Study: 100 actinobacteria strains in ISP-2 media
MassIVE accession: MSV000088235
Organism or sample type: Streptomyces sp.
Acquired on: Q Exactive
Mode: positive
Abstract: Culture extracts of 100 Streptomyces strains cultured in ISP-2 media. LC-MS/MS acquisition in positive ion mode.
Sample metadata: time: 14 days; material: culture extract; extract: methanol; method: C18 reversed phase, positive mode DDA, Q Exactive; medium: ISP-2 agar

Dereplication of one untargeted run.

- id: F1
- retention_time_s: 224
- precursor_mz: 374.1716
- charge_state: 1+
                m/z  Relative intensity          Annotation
           357.1449                 100 C19H21N2O5+ loss of NH3
           374.1714                  54 C19H24N3O5+ precursor
           181.0973                  42 C9H13N2O2+ loss of C10H11NO3
           328.1663                  14 C18H22N3O3+ loss of CH2O2
           358.1483                   9
           330.1451                   6 C17H20N3O4+ loss of C2H4O
           165.1025                   5         C9H13N2O+
           257.0592                   5
           138.0915                   4          C8H12NO+
ID: Composition C19H24N3O5+; not identified further. Estimated probability 0.98.

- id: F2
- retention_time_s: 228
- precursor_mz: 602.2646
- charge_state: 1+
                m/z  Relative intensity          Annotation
           217.1338                 100        C13H17N2O+
           245.1287                  53       C14H17N2O2+
           340.1329                  40      C15H22N3O4S+
           116.0707                  24         C5H10NO2+
           360.1922                  10
           218.1373                   8
           459.2065                   5 C23H31N4O4S+ loss of C6H9NO3
           263.1392                   5       C14H19N2O3+
           246.1323                   5
           257.0956                   5
           341.1363                   4
ID: Likely formula C29H39N5O7S ([M+H]+, ion C29H40N5O7S+). Estimated probability 0.99.
Possible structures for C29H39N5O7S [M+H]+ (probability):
  CSCCC(NC(=O)C1CCC(=O)N1)C(=O)N1CCCC1C(=O)NC(Cc1ccccc1)C(=O)N1CCCC1C(=O)O (in silico), p=22%
  something else, p=78%

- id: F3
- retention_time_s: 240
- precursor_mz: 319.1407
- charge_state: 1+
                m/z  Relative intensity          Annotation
           273.1349                 100 C14H17N4O2+ loss of CH2O2
           205.0723                  58 C9H9N4O2+ loss of C6H10O2
           319.1401                  13 C15H19N4O4+ precursor
           274.1384                   9
           206.0561                   7 C9H8N3O3+ loss of C6H11NO
           304.0969                   6
           115.0755                   4          C6H11O2+
ID: Likely formula C15H18N4O4 ([M+H]+, ion C15H19N4O4+). Estimated probability 0.96.
Possible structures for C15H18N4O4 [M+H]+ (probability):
  CCC(C)C(NC(=O)c1ccc2nc(C)[nH]c(=O)c2n1)C(=O)O (in silico), p=15%
  something else, p=85%

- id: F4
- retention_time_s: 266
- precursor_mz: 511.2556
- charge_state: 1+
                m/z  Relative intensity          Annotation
           255.1131                 100       C15H15N2O2+
           283.1080                  35       C16H15N2O3+
           227.1181                  28        C14H15N2O+
           229.1550                  12       C11H21N2O3+
           256.1165                   9
           195.1380                   4         C12H19O2+
ID: Likely formula C27H34N4O6 ([M+H]+, ion C27H35N4O6+). Estimated probability 0.94.

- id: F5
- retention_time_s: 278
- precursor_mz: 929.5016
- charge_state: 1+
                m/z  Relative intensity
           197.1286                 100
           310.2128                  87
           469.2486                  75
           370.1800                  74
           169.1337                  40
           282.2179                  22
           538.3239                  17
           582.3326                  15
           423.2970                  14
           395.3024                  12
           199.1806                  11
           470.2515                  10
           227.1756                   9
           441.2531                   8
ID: No confident match or formula.

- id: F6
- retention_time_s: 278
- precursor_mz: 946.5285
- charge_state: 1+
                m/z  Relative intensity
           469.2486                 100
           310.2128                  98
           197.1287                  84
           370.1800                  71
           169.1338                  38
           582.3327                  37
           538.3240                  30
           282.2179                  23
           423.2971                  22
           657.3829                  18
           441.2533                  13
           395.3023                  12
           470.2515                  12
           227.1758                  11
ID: No annotation.

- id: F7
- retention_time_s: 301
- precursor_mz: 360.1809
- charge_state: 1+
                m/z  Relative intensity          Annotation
           270.1491                 100 C17H20NO2+ loss of C3H6O3
           282.1491                  97 C18H20NO2+ loss of C2H6O3
           300.1597                  95 C18H22NO3+ loss of C2H4O2
           360.1810                  38 C20H26NO5+ precursor
           296.1650                  31 C19H22NO2+ loss of CH2O2 + H2O
           314.1753                  29 C19H24NO3+ loss of CH2O2
           258.1492                  27 C16H20NO2+ loss of C4H6O3
           324.1597                  21 C20H22NO3+ loss of 2 H2O
           254.1542                  20 C17H20NO+ loss of C3H6O4
           103.0391                  18           C4H7O3+
           342.1701                  11 C20H24NO4+ loss of H2O
           283.1526                  11
           271.1527                  10
           301.1634                   9
ID: Likely formula C20H25NO5 ([M+H]+, ion C20H26NO5+). Estimated probability 0.78.

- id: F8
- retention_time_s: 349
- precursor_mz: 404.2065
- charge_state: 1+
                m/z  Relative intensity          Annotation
           105.0700                 100             C8H9+
           121.0649                  41            C8H9O+
           147.0653                  10          C6H11O4+
           129.0547                   6           C6H9O3+
           106.0733                   5
ID: Likely formula C22H26O6 ([M+NH4]+, ion C22H30NO6+). Estimated probability 0.96.
Possible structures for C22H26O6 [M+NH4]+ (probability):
  Cc1ccc(C2OC3COC(c4ccc(C)cc4)OC3C(C(O)CO)O2)cc1, p=47%
  Cc1ccc(C2OCC(C(O)C(O)C3COC(c4ccc(C)cc4)O3)O2)cc1, p=9%
  Cc1ccccc1C1OC2COC(c3ccccc3C)OC2C(C(O)CO)O1, p=4%
  Cc1ccc(C2OCC(C3OC(c4ccc(C)cc4)OC3C(O)CO)O2)cc1, p=3%
  something else, p=37%
